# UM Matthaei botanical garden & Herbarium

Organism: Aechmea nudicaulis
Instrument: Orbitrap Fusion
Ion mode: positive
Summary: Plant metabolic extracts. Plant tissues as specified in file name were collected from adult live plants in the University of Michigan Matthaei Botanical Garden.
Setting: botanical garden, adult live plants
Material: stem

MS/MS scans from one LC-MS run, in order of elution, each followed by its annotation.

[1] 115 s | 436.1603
85.0288 <5> (C4H5O2+); 118.0654 <3>; 123.0438 <11> (C7H7O2+); 127.0385 <2>; 138.0552 <3>
145.0489 <3>; 147.0440 <3>; 152.0705 <33> (C8H10NO2+); 164.0703 <28> (C9H10NO2+); 174.9382 <2>
239.0708 <4>; 257.0805 <38> (C15H13O4+ (loss of C6H13NO5)); 274.1068 <100> (C15H16NO4+ (loss of C6H10O5)); 337.3944 <5>; 436.1607 <22> (C21H26NO9+ precursor)
Assignment: Likely formula C21H25NO9 ([M+H]+, ion C21H26NO9+).

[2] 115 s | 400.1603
85.0289 <6> (C4H5O2+); 127.0390 <2>; 136.0614 <2>; 151.0751 <13> (C9H11O2+); 178.0862 <5> (C10H12NO2+)
192.1016 <54> (C11H14NO2+); 221.0809 <2>; 238.1069 <100> (C12H16NO4+ (loss of C6H10O5)); 400.1606 <10> (C18H26NO9+ precursor)
Assignment: Likely formula C18H25NO9 ([M+H]+, ion C18H26NO9+).

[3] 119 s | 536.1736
67.0528 <4>; 69.9969 <3>; 81.0335 <4>; 137.0231 <9> (C7H5O3+); 150.9314 <4>
151.0386 <75> (C8H7O3+); 169.0492 <4> (C8H9O4+); 178.0866 <28> (C10H12NO2+); 192.1014 <4> (C11H14NO2+); 224.0913 <100> (C11H14NO4+)
238.1074 <22> (C12H16NO4+); 268.7951 <4>; 275.0901 <5> (C15H15O5+); 279.0875 <9> (C14H15O6+); 295.0813 <16> (C14H15O7+)
303.0853 <5> (C16H15O6+); 313.0904 <4>; 321.0962 <5> (C16H17O7+); 326.8327 <4>; 337.3804 <8>
337.4164 <8>; 427.9192 <4>; 444.0564 <4>; 515.0417 <4>; 536.1746 <6> (C25H30NO12+ precursor)
Assignment: Likely formula C25H29NO12 ([M+H]+, ion C25H30NO12+).
